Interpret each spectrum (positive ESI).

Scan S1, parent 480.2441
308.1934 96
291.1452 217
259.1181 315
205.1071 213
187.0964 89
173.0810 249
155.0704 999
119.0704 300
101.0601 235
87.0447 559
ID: Likely formula C21H34O11 ([M+NH4]+, ion C21H38NO11+). Likely class: Carboxylic acids and derivatives. tR 287 s.
Assigned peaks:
  m/z 87.0447 C4H7O2+
  m/z 101.0601 C5H9O2+
  m/z 119.0704 C5H11O3+
  m/z 155.0704 C8H11O3+
  m/z 173.0810 C8H13O4+
  m/z 187.0964 C9H15O4+
  m/z 205.1071 C9H17O5+
  m/z 259.1181 C12H19O6+
  m/z 291.1452 C13H23O7+
Possible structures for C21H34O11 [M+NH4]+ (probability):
  COC(=O)CC(C)OC(=O)CC(C)OC(=O)CC(C)OC(=O)CC(C)OC(=O)CC(C)O (in silico): 0.18
  other: 0.82

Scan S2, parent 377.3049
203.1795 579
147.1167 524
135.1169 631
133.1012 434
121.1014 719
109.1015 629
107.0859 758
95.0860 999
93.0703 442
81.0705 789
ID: Ion formula C24H41O3+; adduct and structure open. tR 502 s.
Assigned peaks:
  m/z 81.0705 C6H9+
  m/z 93.0703 C7H9+
  m/z 95.0860 C7H11+
  m/z 107.0859 C8H11+
  m/z 109.1015 C8H13+
  m/z 121.1014 C9H13+
  m/z 133.1012 C10H13+
  m/z 135.1169 C10H15+
  m/z 147.1167 C11H15+
  m/z 203.1795 C15H23+

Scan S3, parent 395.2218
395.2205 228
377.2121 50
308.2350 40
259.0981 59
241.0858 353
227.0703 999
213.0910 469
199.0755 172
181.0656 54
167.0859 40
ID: Ion formula C25H31O4+; adduct and structure open. tR 362 s.
Assigned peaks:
  m/z 181.0656 C13H9O+
  m/z 199.0755 C13H11O2+
  m/z 213.0910 C14H13O2+
  m/z 227.0703 C14H11O3+
  m/z 241.0858 C15H13O3+
  m/z 259.0981 C15H15O4+
  m/z 377.2121 C25H29O3+ (H2O lost)
  m/z 395.2205 C25H31O4+ precursor

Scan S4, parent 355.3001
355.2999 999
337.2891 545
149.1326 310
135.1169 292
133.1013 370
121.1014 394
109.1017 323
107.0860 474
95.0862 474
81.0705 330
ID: Ion formula C25H39O+; adduct and structure open. tR 359 s.
Assigned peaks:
  m/z 81.0705 C6H9+
  m/z 95.0862 C7H11+
  m/z 107.0860 C8H11+
  m/z 109.1017 C8H13+
  m/z 121.1014 C9H13+
  m/z 133.1013 C10H13+
  m/z 135.1169 C10H15+
  m/z 149.1326 C11H17+
  m/z 337.2891 C25H37+ (H2O lost)
  m/z 355.2999 C25H39O+ precursor

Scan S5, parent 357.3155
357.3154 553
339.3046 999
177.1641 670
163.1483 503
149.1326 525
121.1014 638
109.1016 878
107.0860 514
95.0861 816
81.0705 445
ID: Ion formula C25H41O+; adduct and structure open. tR 397 s.
Assigned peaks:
  m/z 81.0705 C6H9+
  m/z 95.0861 C7H11+
  m/z 107.0860 C8H11+
  m/z 109.1016 C8H13+
  m/z 121.1014 C9H13+
  m/z 149.1326 C11H17+
  m/z 163.1483 C12H19+
  m/z 177.1641 C13H21+
  m/z 339.3046 C25H39+ (H2O lost)
  m/z 357.3154 C25H41O+ precursor

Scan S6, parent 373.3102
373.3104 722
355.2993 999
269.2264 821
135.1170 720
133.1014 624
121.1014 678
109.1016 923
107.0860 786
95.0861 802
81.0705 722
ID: Ion formula C25H41O2+; adduct and structure open. tR 439 s.
Assigned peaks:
  m/z 81.0705 C6H9+
  m/z 95.0861 C7H11+
  m/z 107.0860 C8H11+
  m/z 109.1016 C8H13+
  m/z 121.1014 C9H13+
  m/z 133.1014 C10H13+
  m/z 135.1170 C10H15+
  m/z 269.2264 C20H29+
  m/z 355.2993 C25H39O+ (H2O lost)
  m/z 373.3104 C25H41O2+ precursor

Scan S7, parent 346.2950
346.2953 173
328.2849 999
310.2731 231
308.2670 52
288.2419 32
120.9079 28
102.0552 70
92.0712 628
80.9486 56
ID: Likely formula C19H39NO4 ([M+H]+, ion C19H40NO4+). tR 373 s.
Assigned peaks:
  m/z 92.0712 C3H10NO2+
  m/z 102.0552 C4H8NO2+
  m/z 328.2849 C19H38NO3+ (H2O lost)
  m/z 346.2953 C19H40NO4+ precursor
Possible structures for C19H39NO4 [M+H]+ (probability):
  CCCCCCCCCCCCCCC(O)C(=O)NC(CO)CO (in silico): 0.14
  other: 0.86

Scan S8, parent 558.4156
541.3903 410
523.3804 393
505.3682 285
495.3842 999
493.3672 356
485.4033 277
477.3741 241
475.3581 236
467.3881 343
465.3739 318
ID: Ion formula C34H56NO5+; adduct and structure open. tR 584 s.
Assigned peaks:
  m/z 465.3739 C32H49O2+ (C2H7NO3 lost)
  m/z 467.3881 C32H51O2+ (C2H5NO3 lost)
  m/z 475.3581 C33H47O2+ (CH9NO3 lost)
  m/z 477.3741 C33H49O2+ (CH7NO3 lost)
  m/z 495.3842 C33H51O3+ (CH5NO2 lost)
  m/z 505.3682 C34H49O3+ (2 H2O + NH3 lost)
  m/z 523.3804 C34H51O4+ (H2O + NH3 lost)
  m/z 541.3903 C34H53O5+ (NH3 lost)

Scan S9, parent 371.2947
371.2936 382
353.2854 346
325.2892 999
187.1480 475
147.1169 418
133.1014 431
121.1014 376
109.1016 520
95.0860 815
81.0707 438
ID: Ion formula C25H39O2+; adduct and structure open. tR 463 s.
Assigned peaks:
  m/z 81.0707 C6H9+
  m/z 95.0860 C7H11+
  m/z 109.1016 C8H13+
  m/z 121.1014 C9H13+
  m/z 133.1014 C10H13+
  m/z 147.1169 C11H15+
  m/z 187.1480 C14H19+
  m/z 325.2892 C24H37+ (CH2O2 lost)
  m/z 353.2854 C25H37O+ (H2O lost)
  m/z 371.2936 C25H39O2+ precursor

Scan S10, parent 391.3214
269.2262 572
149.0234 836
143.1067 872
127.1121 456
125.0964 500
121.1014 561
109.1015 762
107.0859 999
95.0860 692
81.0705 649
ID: Ion formula C25H43O3+; adduct and structure open. tR 445 s.
Assigned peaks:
  m/z 81.0705 C6H9+
  m/z 95.0860 C7H11+
  m/z 107.0859 C8H11+
  m/z 109.1015 C8H13+
  m/z 121.1014 C9H13+
  m/z 125.0964 C8H13O+
  m/z 127.1121 C8H15O+
  m/z 143.1067 C8H15O2+

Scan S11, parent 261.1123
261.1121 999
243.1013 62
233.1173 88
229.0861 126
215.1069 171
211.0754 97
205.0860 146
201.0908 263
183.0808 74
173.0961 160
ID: Ion formula C15H17O4+; adduct and structure open. tR 325 s.
Assigned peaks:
  m/z 173.0961 C12H13O+ (C3H4O3 lost)
  m/z 183.0808 C13H11O+ (C2H6O3 lost)
  m/z 201.0908 C13H13O2+ (C2H4O2 lost)
  m/z 205.0860 C12H13O3+ (C3H4O lost)
  m/z 211.0754 C14H11O2+ (CH6O2 lost)
  m/z 215.1069 C14H15O2+ (CH2O2 lost)
  m/z 229.0861 C14H13O3+ (CH4O lost)
  m/z 233.1173 C14H17O3+ (CO lost)
  m/z 243.1013 C15H15O3+ (H2O lost)
  m/z 261.1121 C15H17O4+ precursor

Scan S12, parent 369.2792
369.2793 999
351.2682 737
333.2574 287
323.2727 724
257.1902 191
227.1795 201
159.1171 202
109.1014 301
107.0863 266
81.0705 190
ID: Ion formula C25H37O2+; adduct and structure open. tR 336 s.
Assigned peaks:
  m/z 81.0705 C6H9+
  m/z 107.0863 C8H11+
  m/z 109.1014 C8H13+
  m/z 159.1171 C12H15+
  m/z 227.1795 C17H23+
  m/z 257.1902 C18H25O+
  m/z 351.2682 C25H35O+ (H2O lost)
  m/z 369.2793 C25H37O2+ precursor

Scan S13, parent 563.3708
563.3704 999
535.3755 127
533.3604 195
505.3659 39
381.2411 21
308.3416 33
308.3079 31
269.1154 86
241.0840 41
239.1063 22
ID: Ion formula C34H52NaO5+; adduct and structure open. This ion alone may not settle the call. tR 580 s.
Assigned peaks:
  m/z 239.1063 C16H15O2+
  m/z 241.0840 C13H14NaO3+
  m/z 269.1154 C15H18NaO3+
  m/z 381.2411 C23H34NaO3+
  m/z 505.3659 C32H50NaO3+ (C2H2O2 lost)
  m/z 533.3604 C33H50NaO4+ (CH2O lost)
  m/z 535.3755 C33H52NaO4+ (CO lost)
  m/z 563.3704 C34H52NaO5+ precursor

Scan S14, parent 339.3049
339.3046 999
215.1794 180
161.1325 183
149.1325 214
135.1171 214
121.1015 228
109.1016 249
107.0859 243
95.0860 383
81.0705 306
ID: Best ion formula, uncertain: C25H39+. tR 507 s.
Assigned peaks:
  m/z 81.0705 C6H9+
  m/z 95.0860 C7H11+
  m/z 107.0859 C8H11+
  m/z 109.1016 C8H13+
  m/z 121.1015 C9H13+
  m/z 135.1171 C10H15+
  m/z 149.1325 C11H17+
  m/z 161.1325 C12H17+
  m/z 215.1794 C16H23+
  m/z 339.3046 C25H39+ precursor

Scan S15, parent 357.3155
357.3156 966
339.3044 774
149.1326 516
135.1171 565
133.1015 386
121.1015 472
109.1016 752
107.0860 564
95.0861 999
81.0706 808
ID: Ion formula C25H41O+; adduct and structure open. tR 456 s.
Assigned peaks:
  m/z 81.0706 C6H9+
  m/z 95.0861 C7H11+
  m/z 107.0860 C8H11+
  m/z 109.1016 C8H13+
  m/z 121.1015 C9H13+
  m/z 133.1015 C10H13+
  m/z 135.1171 C10H15+
  m/z 149.1326 C11H17+
  m/z 339.3044 C25H39+ (H2O lost)
  m/z 357.3156 C25H41O+ precursor

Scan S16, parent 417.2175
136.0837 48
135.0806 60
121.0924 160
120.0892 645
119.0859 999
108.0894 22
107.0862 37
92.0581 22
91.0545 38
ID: Level 4: C26H28N2O3 | [M+H]+. tR 317 s.
Assigned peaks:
  m/z 119.0859 C9H11+
  m/z 135.0806 C9H11O+

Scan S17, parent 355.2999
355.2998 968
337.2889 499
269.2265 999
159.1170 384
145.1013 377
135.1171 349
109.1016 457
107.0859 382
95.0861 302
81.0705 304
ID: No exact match. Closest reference: 24-oxocholesterol (LMST01010133), CC(C)C(=O)CCC(C)C1CCC2C3CC=C4CC(O)CCC4(C)C3CCC12C ([M+H-H2O]+ 383.3308), shifted by -28.0313 (-C2H4). That gives C25H39O+. Treat the relationship as a lead only. tR 402 s.
Assigned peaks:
  m/z 81.0705 C6H9+
  m/z 95.0861 C7H11+
  m/z 107.0859 C8H11+
  m/z 109.1016 C8H13+
  m/z 135.1171 C10H15+
  m/z 145.1013 C11H13+
  m/z 159.1170 C12H15+
  m/z 269.2265 C20H29+ (C5H10O lost)
  m/z 337.2889 C25H37+ (H2O lost)
  m/z 355.2998 C25H39O+ precursor

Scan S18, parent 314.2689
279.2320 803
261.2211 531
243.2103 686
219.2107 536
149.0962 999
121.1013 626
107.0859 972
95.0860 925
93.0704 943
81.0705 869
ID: Likely formula C18H32O3 ([M+NH4]+, ion C18H36NO3+). tR 369 s.
Assigned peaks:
  m/z 81.0705 C6H9+
  m/z 93.0704 C7H9+
  m/z 95.0860 C7H11+
  m/z 107.0859 C8H11+
  m/z 121.1013 C9H13+
  m/z 149.0962 C10H13O+
  m/z 219.2107 C16H27+ (C2H9NO3 lost)
  m/z 261.2211 C18H29O+ (2 H2O + NH3 lost)
  m/z 279.2320 C18H31O2+ (H2O + NH3 lost)

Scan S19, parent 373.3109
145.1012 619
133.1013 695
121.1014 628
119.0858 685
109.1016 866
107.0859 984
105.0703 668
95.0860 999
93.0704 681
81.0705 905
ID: Ion formula C25H41O2+; adduct and structure open. tR 390 s.
Assigned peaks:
  m/z 81.0705 C6H9+
  m/z 93.0704 C7H9+
  m/z 95.0860 C7H11+
  m/z 105.0703 C8H9+
  m/z 107.0859 C8H11+
  m/z 109.1016 C8H13+
  m/z 119.0858 C9H11+
  m/z 121.1014 C9H13+
  m/z 133.1013 C10H13+
  m/z 145.1012 C11H13+

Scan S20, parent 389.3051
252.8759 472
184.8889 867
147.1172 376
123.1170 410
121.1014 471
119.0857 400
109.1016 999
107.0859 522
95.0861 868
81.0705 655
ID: Ion formula C25H41O3+; adduct and structure open. tR 543 s.
Assigned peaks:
  m/z 81.0705 C6H9+
  m/z 95.0861 C7H11+
  m/z 107.0859 C8H11+
  m/z 109.1016 C8H13+
  m/z 119.0857 C9H11+
  m/z 121.1014 C9H13+
  m/z 123.1170 C9H15+
  m/z 147.1172 C11H15+

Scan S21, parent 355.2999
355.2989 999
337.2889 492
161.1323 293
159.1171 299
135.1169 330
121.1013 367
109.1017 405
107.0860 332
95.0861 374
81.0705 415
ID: Ion formula C25H39O+; adduct and structure open. tR 332 s.
Assigned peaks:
  m/z 81.0705 C6H9+
  m/z 95.0861 C7H11+
  m/z 107.0860 C8H11+
  m/z 109.1017 C8H13+
  m/z 121.1013 C9H13+
  m/z 135.1169 C10H15+
  m/z 159.1171 C12H15+
  m/z 161.1323 C12H17+
  m/z 337.2889 C25H37+ (H2O lost)
  m/z 355.2989 C25H39O+ precursor

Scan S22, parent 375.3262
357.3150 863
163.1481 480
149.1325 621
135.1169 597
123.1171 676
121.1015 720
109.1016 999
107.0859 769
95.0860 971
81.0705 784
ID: Ion formula C25H43O2+; adduct and structure open. tR 512 s.
Assigned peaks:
  m/z 81.0705 C6H9+
  m/z 95.0860 C7H11+
  m/z 107.0859 C8H11+
  m/z 109.1016 C8H13+
  m/z 121.1015 C9H13+
  m/z 123.1171 C9H15+
  m/z 135.1169 C10H15+
  m/z 149.1325 C11H17+
  m/z 163.1481 C12H19+
  m/z 357.3150 C25H41O+ (H2O lost)

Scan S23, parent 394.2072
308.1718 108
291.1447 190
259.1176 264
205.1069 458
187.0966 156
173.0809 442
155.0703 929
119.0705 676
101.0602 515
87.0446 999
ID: Likely formula C17H28O9 ([M+NH4]+, ion C17H32NO9+). tR 268 s.
Assigned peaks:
  m/z 87.0446 C4H7O2+
  m/z 101.0602 C5H9O2+
  m/z 119.0705 C5H11O3+
  m/z 155.0703 C8H11O3+
  m/z 173.0809 C8H13O4+
  m/z 187.0966 C9H15O4+
  m/z 205.1069 C9H17O5+
  m/z 259.1176 C12H19O6+
  m/z 291.1447 C13H23O7+
  m/z 308.1718 C13H26NO7+ (C4H6O2 lost)

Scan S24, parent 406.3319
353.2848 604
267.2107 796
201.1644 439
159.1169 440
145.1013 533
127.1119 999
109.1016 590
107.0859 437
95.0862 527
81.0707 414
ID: Likely formula C25H40O3 ([M+NH4]+, ion C25H44NO3+). tR 478 s.
Assigned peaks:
  m/z 81.0707 C6H9+
  m/z 95.0862 C7H11+
  m/z 107.0859 C8H11+
  m/z 109.1016 C8H13+
  m/z 127.1119 C8H15O+
  m/z 145.1013 C11H13+
  m/z 159.1169 C12H15+
  m/z 201.1644 C15H21+
  m/z 353.2848 C25H37O+ (2 H2O + NH3 lost)

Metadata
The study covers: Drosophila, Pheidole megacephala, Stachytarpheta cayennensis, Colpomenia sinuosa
Acquired on: Q Exactive
This injection: latitude and longitude as deposited: 21.62 N, 158.02 W; extract: methanol-water (7:3); method: C18 reverse phase, positive mode, Q Exactive
Data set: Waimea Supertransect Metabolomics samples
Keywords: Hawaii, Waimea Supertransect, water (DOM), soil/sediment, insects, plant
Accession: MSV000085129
